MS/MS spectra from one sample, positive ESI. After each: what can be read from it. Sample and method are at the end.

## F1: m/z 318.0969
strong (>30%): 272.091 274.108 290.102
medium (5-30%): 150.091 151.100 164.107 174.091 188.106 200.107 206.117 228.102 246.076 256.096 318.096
Composition C16H16NO6+; not identified further. Confidence 0.98. Eluted at 135 s.
Peak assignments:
- 150.091: C9H12NO+
- 174.091: C11H12NO+
- 188.106: C12H14NO+
- 200.107: C13H14NO+
- 228.102: C14H14NO2+ (loss of C2H2O4)
- 246.076: C13H12NO4+ (loss of C3H4O2)
- 256.096: C15H14NO3+ (loss of CH2O3)
- 272.091: C15H14NO4+ (loss of CH2O2)
- 274.108: C15H16NO4+ (loss of CO2)
- 290.102: C15H16NO5+ (loss of CO)
- 318.096: precursor

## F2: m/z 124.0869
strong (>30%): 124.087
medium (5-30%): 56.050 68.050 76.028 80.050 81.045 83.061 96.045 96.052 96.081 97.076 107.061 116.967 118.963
Composition C6H10N3+; not identified further. Confidence 1.00. Eluted at 109 s.
Peak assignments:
- 56.050: C3H6N+ (loss of C3H4N2)
- 68.050: C4H6N+ (loss of C2H4N2)
- 80.050: C5H6N+ (loss of CH4N2)
- 81.045: C4H5N2+ (loss of C2H5N)
- 83.061: C4H7N2+ (loss of C2H3N)
- 97.076: C5H9N2+ (loss of HCN)
- 107.061: C6H7N2+ (loss of NH3)
- 124.087: precursor

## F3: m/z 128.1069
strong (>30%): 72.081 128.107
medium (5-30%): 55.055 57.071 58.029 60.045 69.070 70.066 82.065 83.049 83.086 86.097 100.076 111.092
Composition C7H14NO+; not identified further. Confidence 0.97. Eluted at 58 s.
Peak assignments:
- 55.055: C4H7+ (loss of C3H7NO)
- 57.071: C4H9+ (loss of C3H5NO)
- 58.029: C2H4NO+ (loss of C5H10)
- 60.045: C2H6NO+ (loss of C5H8)
- 69.070: C5H9+ (loss of C2H5NO)
- 70.066: C4H8N+ (loss of C3H6O)
- 72.081: C4H10N+ (loss of C3H4O)
- 82.065: C5H8N+ (loss of C2H6O)
- 83.049: C5H7O+ (loss of C2H7N)
- 83.086: C6H11+ (loss of CH3NO)
- 86.097: C5H12N+ (loss of C2H2O)
- 100.076: C5H10NO+ (loss of C2H4)
- 128.107: precursor

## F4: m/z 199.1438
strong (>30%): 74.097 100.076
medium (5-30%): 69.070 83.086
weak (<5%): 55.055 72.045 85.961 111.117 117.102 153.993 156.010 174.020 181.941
Composition C10H19N2O2+; not identified further. Confidence 0.95. Eluted at 28 s.
Peak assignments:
- 69.070: C5H9+
- 72.045: C3H6NO+
- 74.097: C4H12N+
- 83.086: C6H11+
- 100.076: C5H10NO+ (loss of C5H9NO)

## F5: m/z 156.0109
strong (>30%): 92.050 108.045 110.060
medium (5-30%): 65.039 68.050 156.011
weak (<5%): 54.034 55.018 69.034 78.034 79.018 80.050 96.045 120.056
C6H7NO3S, seen as [M+H-H2O]+; assigned to Sulfanilic acid, Nc1ccc(S(=O)(=O)O)cc1. Confidence 0.99. Eluted at 118 s.
Peak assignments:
- 65.039: C5H5+ (loss of CHNO2S)
- 68.050: C4H6N+ (loss of C2O2S)
- 79.018: C5H3O+ (loss of CH3NOS)
- 92.050: C6H6N+ (piece *c1ccc(N)cc1)
- 108.045: C6H6NO+ (loss of OS)
- 156.011: precursor
Structure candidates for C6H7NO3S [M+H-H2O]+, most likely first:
- Sulfanilic acid, Nc1ccc(S(=O)(=O)O)cc1 0.99
- none of these 0.01

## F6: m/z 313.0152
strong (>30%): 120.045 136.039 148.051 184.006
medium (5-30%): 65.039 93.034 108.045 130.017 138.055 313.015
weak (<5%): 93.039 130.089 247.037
C11H10ClN4O3S+; most likely C11H9ClN4O3S as [M+H]+. No structure assigned. Confidence 1.00. Eluted at 143 s.
Peak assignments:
- 65.039: C5H5+
- 93.034: C6H5O+
- 108.045: C6H6NO+
- 120.045: C7H6NO+
- 130.017: C4H5ClN3+
- 136.039: C7H6NO2+
- 138.055: C7H8NO2+
- 148.051: C7H6N3O+
- 184.006: C7H6NO3S+
- 313.015: precursor
Structure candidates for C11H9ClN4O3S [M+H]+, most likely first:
- N-[4-[(6-chloropyridazin-3-yl)sulfamoyl]phenyl]formamide, O=CNc1ccc(S(=O)(=O)Nc2ccc(Cl)nn2)cc1 (in silico) 0.23
- none of these 0.77

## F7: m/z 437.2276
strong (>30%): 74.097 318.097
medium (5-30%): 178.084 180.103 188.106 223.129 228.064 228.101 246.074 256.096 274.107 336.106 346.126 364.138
No annotation. Eluted at 112 s.

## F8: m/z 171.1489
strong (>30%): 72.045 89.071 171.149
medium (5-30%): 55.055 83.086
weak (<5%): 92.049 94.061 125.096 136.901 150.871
C9H19N2O+; most likely C9H18N2O as [M+H]+. No structure assigned. Confidence 0.90. Eluted at 87 s.
Peak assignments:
- 55.055: C4H7+
- 72.045: C3H6NO+ (loss of C6H13N)
- 83.086: C6H11+ (loss of C3H8N2O)
- 89.071: C3H9N2O+ (loss of C6H10)
- 171.149: precursor
Structure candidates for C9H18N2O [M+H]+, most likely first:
- 3-Cyclohexyl-1,1-dimethylurea, CN(C)C(=O)NC1CCCCC1 0.28
- none of these 0.72

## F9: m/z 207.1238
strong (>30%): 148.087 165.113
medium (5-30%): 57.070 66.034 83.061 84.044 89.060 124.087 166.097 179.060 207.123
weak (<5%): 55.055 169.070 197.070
Composition C10H15N4O+; not identified further. Confidence 0.95. Eluted at 112 s.
Peak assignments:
- 57.070: C4H9+
- 66.034: C4H4N+
- 83.061: C4H7N2+
- 84.044: C4H6NO+
- 124.087: C6H10N3+ (loss of C4H5NO)
- 148.087: C8H10N3+ (loss of C2H5NO)
- 165.113: C8H13N4+ (loss of C2H2O)
- 166.097: C8H12N3O+ (loss of C2H3N)
- 207.123: precursor

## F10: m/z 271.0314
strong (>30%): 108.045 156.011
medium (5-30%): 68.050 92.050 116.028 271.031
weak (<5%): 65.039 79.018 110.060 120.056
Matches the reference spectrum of sulfamethizole. Formula C9H10N4O2S2, ion [M+H]+, structure c1cc(N)ccc1S(=O)(=O)Nc1nnc(C)s1. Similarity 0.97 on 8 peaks. Eluted at 122 s.
Peak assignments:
- 65.039: C5H5+
- 68.050: C4H6N+
- 79.018: C5H3O+
- 92.050: C6H6N+ (piece *c1ccc(N)cc1)
- 108.045: C6H6NO+
- 110.060: C6H8NO+
- 116.028: C3H6N3S+
- 120.056: C6H6N3+
- 156.011: C6H6NO2S+ (piece *S(=O)(=O)c1ccc(N)cc1)
- 271.031: precursor

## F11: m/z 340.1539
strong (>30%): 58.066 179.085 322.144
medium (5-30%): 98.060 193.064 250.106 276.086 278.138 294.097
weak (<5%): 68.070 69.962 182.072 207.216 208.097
Composition C20H22NO4+; not identified further. Confidence 0.97. Eluted at 133 s.
Peak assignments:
- 58.066: C3H8N+
- 98.060: C5H8NO+
- 179.085: C14H11+
- 208.097: C11H14NO3+
- 322.144: C20H20NO3+ (loss of H2O)

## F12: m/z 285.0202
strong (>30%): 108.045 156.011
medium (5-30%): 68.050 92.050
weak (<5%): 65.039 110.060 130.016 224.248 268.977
[M+H]+ of Sulfachloropyridazine (C10H9ClN4O2S); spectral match. Nc1ccc(S(=O)(=O)Nc2ccc(Cl)nn2)cc1. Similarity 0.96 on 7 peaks. Eluted at 20 s.
Peak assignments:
- 65.039: C5H5+
- 68.050: C4H6N+
- 92.050: C6H6N+ (piece *c1ccc(N)cc1)
- 108.045: C6H6NO+
- 110.060: C6H8NO+
- 130.016: C4H5ClN3+ (piece *Nc1ccc(Cl)nn1)
- 156.011: C6H6NO2S+ (piece *S(=O)(=O)c1ccc(N)cc1)

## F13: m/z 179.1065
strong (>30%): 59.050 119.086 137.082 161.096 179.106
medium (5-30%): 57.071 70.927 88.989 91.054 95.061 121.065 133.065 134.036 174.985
C11H15O2+; most likely C11H14O2 as [M+H]+. No structure assigned. Confidence 0.93. Eluted at 75 s.
Peak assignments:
- 57.071: C4H9+
- 59.050: C3H7O+
- 91.054: C7H7+ (loss of C4H8O2)
- 119.086: C9H11+ (loss of C2H4O2)
- 121.065: C8H9O+ (loss of C3H6O)
- 133.065: C9H9O+ (loss of C2H6O)
- 161.096: C11H13O+ (loss of H2O)
- 179.106: precursor
Structure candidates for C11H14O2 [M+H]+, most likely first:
- 1-[4-(2-hydroxypropan-2-yl)phenyl]ethanone, CC(=O)c1ccc(C(C)(C)O)cc1 0.18
- 1-[3-(2-hydroxypropan-2-yl)phenyl]ethanone, CC(=O)c1cccc(C(C)(C)O)c1 0.03
- none of these 0.79

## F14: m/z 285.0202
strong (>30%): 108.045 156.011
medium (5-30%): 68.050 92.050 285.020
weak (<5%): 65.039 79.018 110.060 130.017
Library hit: Sulfachloropyridazine; C10H9ClN4O2S; [M+H]+; Nc1ccc(S(=O)(=O)Nc2ccc(Cl)nn2)cc1. No standard was run, so an isomer is possible. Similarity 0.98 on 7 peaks. Eluted at 137 s.
Peak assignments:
- 65.039: C5H5+
- 68.050: C4H6N+
- 92.050: C6H6N+ (piece *c1ccc(N)cc1)
- 108.045: C6H6NO+
- 110.060: C6H8NO+
- 130.017: C4H5ClN3+ (piece *Nc1ccc(Cl)nn1)
- 156.011: C6H6NO2S+ (piece *S(=O)(=O)c1ccc(N)cc1)
- 285.020: precursor

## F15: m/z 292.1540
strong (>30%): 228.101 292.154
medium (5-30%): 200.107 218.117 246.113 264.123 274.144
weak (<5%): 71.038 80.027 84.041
C16H22NO4+; most likely C16H21NO4 as [M+H]+. No structure assigned. Confidence 0.95. Eluted at 155 s.
Peak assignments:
- 200.107: C13H14NO+ (loss of C3H8O3)
- 218.117: C13H16NO2+ (loss of C3H6O2)
- 228.101: C14H14NO2+ (loss of C2H8O2)
- 246.113: C14H16NO3+ (loss of C2H6O)
- 264.123: C14H18NO4+ (loss of C2H4)
- 274.144: C16H20NO3+ (loss of H2O)
- 292.154: precursor

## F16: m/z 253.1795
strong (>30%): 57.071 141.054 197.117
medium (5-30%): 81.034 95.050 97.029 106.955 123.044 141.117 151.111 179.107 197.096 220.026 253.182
C15H25O3+; most likely C15H24O3 as [M+H]+. No structure assigned. Confidence 0.94. Eluted at 35 s.
Peak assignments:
- 57.071: C4H9+
- 81.034: C5H5O+
- 95.050: C6H7O+
- 97.029: C5H5O2+
- 123.044: C7H7O2+
- 141.054: C7H9O3+
- 151.111: C10H15O+
- 179.107: C11H15O2+ (loss of C4H10O)
- 197.117: C11H17O3+ (loss of C4H8)
- 253.182: precursor
Structure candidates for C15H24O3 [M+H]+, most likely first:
- 5,7-ditert-butyl-8-oxabicyclo[3.2.1]octane-3,6-dione, CC(C)(C)C1C(=O)C2(C(C)(C)C)CC(=O)CC1O2 0.09
- CC(C)(C)CC(=O)C=CC=CC(=O)OC(C)(C)C (in silico) 0.04
- none of these 0.87

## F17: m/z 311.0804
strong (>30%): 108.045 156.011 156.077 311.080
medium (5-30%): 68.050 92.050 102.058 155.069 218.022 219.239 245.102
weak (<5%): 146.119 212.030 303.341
[M+H]+ of Sulfadimethoxine (C12H14N4O4S); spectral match. COc1cc(NS(=O)(=O)c2ccc(N)cc2)nc(OC)n1 Ambiguous: Sulfadoxine (COc1ncnc(NS(=O)(=O)c2ccc(N)cc2)c1OC) fits too. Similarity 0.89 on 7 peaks. Eluted at 27 s.
Peak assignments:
- 92.050: C6H6N+
- 108.045: C6H6NO+
- 156.011: C6H6NO2S+
- 156.077: C6H10N3O2+
- 311.080: precursor

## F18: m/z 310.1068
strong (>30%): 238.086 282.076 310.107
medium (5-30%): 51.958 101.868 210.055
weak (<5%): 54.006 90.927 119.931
Composition C18H16NO4+; not identified further. Confidence 0.98. Eluted at 98 s.
Peak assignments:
- 210.055: C13H8NO2+
- 238.086: C15H12NO2+ (loss of C3H4O2)
- 282.076: C16H12NO4+ (loss of C2H4)
- 310.107: precursor
Structure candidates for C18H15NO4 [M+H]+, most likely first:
- ethyl 4-(1,3-dioxo-4H-isoquinolin-2-yl)benzoate, CCOC(=O)c1ccc(N2C(=O)Cc3ccccc3C2=O)cc1 0.08
- ethyl 2-(4-hydroxyphenyl)-4-oxoquinoline-1-carboxylate, CCOC(=O)n1c(-c2ccc(O)cc2)cc(=O)c2ccccc21 0.03
- ethyl N-(2-oxo-3-phenylchromen-7-yl)carbamate, CCOC(=O)Nc1ccc2cc(-c3ccccc3)c(=O)oc2c1 0.03
- none of these 0.86

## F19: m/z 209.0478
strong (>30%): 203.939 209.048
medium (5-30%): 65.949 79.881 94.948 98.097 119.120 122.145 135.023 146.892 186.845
Unknown. Eluted at 131 s.

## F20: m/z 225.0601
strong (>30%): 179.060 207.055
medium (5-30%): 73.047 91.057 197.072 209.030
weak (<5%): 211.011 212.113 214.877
Not annotated. Eluted at 109 s.

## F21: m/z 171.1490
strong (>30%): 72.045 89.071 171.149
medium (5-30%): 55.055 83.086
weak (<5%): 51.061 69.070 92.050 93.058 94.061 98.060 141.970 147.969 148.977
C9H19N2O+; most likely C9H18N2O as [M+H]+. No structure assigned. Confidence 0.90. Eluted at 60 s.
Peak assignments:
- 55.055: C4H7+
- 72.045: C3H6NO+ (loss of C6H13N)
- 83.086: C6H11+ (loss of C3H8N2O)
- 89.071: C3H9N2O+ (loss of C6H10)
- 171.149: precursor
Structure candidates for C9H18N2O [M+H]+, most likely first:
- 3-Cyclohexyl-1,1-dimethylurea, CN(C)C(=O)NC1CCCCC1 0.28
- none of these 0.72

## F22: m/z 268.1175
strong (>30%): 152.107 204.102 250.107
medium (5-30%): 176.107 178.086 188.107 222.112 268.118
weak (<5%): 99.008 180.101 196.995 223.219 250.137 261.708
C13H18NO5+; most likely C13H17NO5 as [M+H]+. No structure assigned. Confidence 0.89. Eluted at 35 s.
Peak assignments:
- 152.107: C9H14NO+
- 176.107: C11H14NO+ (loss of C2H4O4)
- 178.086: C10H12NO2+ (loss of C3H6O3)
- 188.107: C12H14NO+ (loss of CH4O4)
- 204.102: C12H14NO2+ (loss of CH2O2 + H2O)
- 222.112: C12H16NO3+ (loss of CH2O2)
- 250.107: C13H16NO4+ (loss of H2O)
- 268.118: precursor

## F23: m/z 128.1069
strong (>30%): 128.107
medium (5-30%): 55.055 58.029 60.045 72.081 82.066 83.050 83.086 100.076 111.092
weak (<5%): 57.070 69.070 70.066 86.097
Composition C7H14NO+; not identified further. Confidence 0.98. Eluted at 20 s.
Peak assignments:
- 55.055: C4H7+ (loss of C3H7NO)
- 57.070: C4H9+ (loss of C3H5NO)
- 58.029: C2H4NO+ (loss of C5H10)
- 60.045: C2H6NO+ (loss of C5H8)
- 69.070: C5H9+ (loss of C2H5NO)
- 70.066: C4H8N+ (loss of C3H6O)
- 72.081: C4H10N+ (loss of C3H4O)
- 82.066: C5H8N+ (loss of C2H6O)
- 83.050: C5H7O+ (loss of C2H7N)
- 83.086: C6H11+ (loss of CH3NO)
- 86.097: C5H12N+ (loss of C2H2O)
- 100.076: C5H10NO+ (loss of C2H4)
- 128.107: precursor

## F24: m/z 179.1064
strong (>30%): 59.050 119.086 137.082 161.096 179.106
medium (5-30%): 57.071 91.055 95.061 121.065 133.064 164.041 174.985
C11H15O2+; most likely C11H14O2 as [M+H]+. No structure assigned. Confidence 0.93. Eluted at 99 s.
Peak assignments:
- 57.071: C4H9+
- 59.050: C3H7O+
- 91.055: C7H7+ (loss of C4H8O2)
- 119.086: C9H11+ (loss of C2H4O2)
- 121.065: C8H9O+ (loss of C3H6O)
- 133.064: C9H9O+ (loss of C2H6O)
- 161.096: C11H13O+ (loss of H2O)
- 179.106: precursor
Structure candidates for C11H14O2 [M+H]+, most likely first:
- 1-[4-(2-hydroxypropan-2-yl)phenyl]ethanone, CC(=O)c1ccc(C(C)(C)O)cc1 0.19
- 1-[3-(2-hydroxypropan-2-yl)phenyl]ethanone, CC(=O)c1cccc(C(C)(C)O)c1 0.03
- none of these 0.78

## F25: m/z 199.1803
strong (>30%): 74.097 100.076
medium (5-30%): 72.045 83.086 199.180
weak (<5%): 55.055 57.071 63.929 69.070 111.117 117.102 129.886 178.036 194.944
C11H23N2O+; most likely C11H22N2O as [M+H]+. No structure assigned. Class: Organic carbonic acids and derivatives. Confidence 0.96. Eluted at 57 s.
Peak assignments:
- 69.070: C5H9+
- 72.045: C3H6NO+
- 74.097: C4H12N+
- 83.086: C6H11+
- 100.076: C5H10NO+ (loss of C6H13N)
- 199.180: precursor
Structure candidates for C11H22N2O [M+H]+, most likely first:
- 3-cyclohexyl-1,1-diethylurea, CCN(CC)C(=O)NC1CCCCC1 0.20
- none of these 0.80

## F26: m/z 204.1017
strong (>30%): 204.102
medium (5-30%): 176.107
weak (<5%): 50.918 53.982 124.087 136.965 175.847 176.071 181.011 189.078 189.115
Composition C12H14NO2+; not identified further. Confidence 0.99. Eluted at 24 s.
Peak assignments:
- 176.071: C10H10NO2+ (loss of C2H4)
- 176.107: C11H14NO+ (loss of CO)
- 204.102: precursor

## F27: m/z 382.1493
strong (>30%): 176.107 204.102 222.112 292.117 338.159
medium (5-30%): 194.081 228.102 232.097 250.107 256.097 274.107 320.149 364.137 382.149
C18H24NO8+; most likely C18H23NO8 as [M+H]+. No structure assigned. Confidence 0.85. Eluted at 154 s.
Peak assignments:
- 176.107: C11H14NO+
- 194.081: C10H12NO3+
- 204.102: C12H14NO2+
- 222.112: C12H16NO3+
- 228.102: C14H14NO2+
- 232.097: C13H14NO3+
- 250.107: C13H16NO4+
- 256.097: C15H14NO3+
- 274.107: C15H16NO4+
- 292.117: C15H18NO5+ (loss of C3H6O3)
- 320.149: C17H22NO5+ (loss of CH2O3)
- 338.159: C17H24NO6+ (loss of CO2)
- 382.149: precursor

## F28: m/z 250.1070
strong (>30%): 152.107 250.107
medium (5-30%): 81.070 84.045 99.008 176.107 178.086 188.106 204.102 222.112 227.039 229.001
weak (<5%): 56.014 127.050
Composition C13H16NO4+; not identified further. Confidence 0.99. Eluted at 35 s.
Peak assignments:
- 81.070: C6H9+
- 84.045: C4H6NO+
- 99.008: C4H3O3+
- 152.107: C9H14NO+ (loss of C4H2O3)
- 176.107: C11H14NO+ (loss of C2H2O3)
- 178.086: C10H12NO2+ (loss of C3H4O2)
- 188.106: C12H14NO+ (loss of CH2O3)
- 204.102: C12H14NO2+ (loss of CH2O2)
- 222.112: C12H16NO3+ (loss of CO)
- 250.107: precursor

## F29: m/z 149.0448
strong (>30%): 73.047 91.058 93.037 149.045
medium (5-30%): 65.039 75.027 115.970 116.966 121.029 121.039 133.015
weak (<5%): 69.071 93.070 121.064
Not annotated. Eluted at 71 s.

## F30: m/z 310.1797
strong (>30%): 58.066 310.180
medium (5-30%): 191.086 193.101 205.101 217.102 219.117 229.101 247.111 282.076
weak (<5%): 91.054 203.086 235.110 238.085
Composition C20H24NO2+; not identified further. Confidence 1.00. Eluted at 141 s.
Peak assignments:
- 58.066: C3H8N+
- 91.054: C7H7+
- 191.086: C15H11+
- 193.101: C15H13+
- 205.101: C16H13+
- 217.102: C17H13+ (loss of C3H11NO2)
- 219.117: C17H15+ (loss of C3H9NO2)
- 229.101: C18H13+ (loss of C2H11NO2)
- 310.180: precursor

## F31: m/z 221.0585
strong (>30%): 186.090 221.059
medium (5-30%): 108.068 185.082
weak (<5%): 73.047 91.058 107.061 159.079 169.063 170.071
C10H10ClN4+; most likely C10H9ClN4 as [M+H]+. No structure assigned. Confidence 0.98. Eluted at 137 s.
Peak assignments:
- 108.068: C6H8N2+•
- 185.082: C10H9N4+ (loss of HCl)
- 186.090: C10H10N4+•
- 221.059: precursor
Structure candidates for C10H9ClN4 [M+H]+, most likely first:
- 4-N-(6-chloropyridazin-3-yl)benzene-1,4-diamine, Nc1ccc(Nc2ccc(Cl)nn2)cc1 0.29
- 4-N-(5-chloropyrimidin-2-yl)benzene-1,4-diamine, Nc1ccc(Nc2ncc(Cl)cn2)cc1 0.04
- Nc1ccc(Nc2nccc(Cl)n2)cc1 (in silico) 0.03
- none of these 0.64

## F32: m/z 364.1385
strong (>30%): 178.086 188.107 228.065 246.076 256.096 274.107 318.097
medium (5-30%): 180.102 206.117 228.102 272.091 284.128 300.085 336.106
Composition C18H22NO7+; not identified further. Confidence 0.99. Eluted at 111 s.
Peak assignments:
- 178.086: C10H12NO2+
- 180.102: C10H14NO2+
- 188.107: C12H14NO+
- 206.117: C12H16NO2+
- 228.065: C13H10NO3+
- 228.102: C14H14NO2+
- 246.076: C13H12NO4+
- 256.096: C15H14NO3+
- 272.091: C15H14NO4+ (loss of C3H8O3)
- 274.107: C15H16NO4+ (loss of C3H6O3)
- 284.128: C17H18NO3+ (loss of CH4O4)
- 318.097: C16H16NO6+ (loss of C2H6O)

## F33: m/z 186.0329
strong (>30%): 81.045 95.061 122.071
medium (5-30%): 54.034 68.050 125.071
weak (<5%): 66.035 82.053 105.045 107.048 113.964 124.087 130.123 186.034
Composition C6H8N3O2S+; not identified further. Confidence 1.00. Eluted at 106 s.
Peak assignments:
- 54.034: C3H4N+
- 68.050: C4H6N+
- 81.045: C4H5N2+
- 95.061: C5H7N2+ (loss of CHNO2S)
- 105.045: C6H5N2+ (loss of H3NO2S)
- 122.071: C6H8N3+ (loss of O2S)
- 186.034: precursor

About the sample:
MS platform: Q Exactive HF
Run type: pooled QC
Study: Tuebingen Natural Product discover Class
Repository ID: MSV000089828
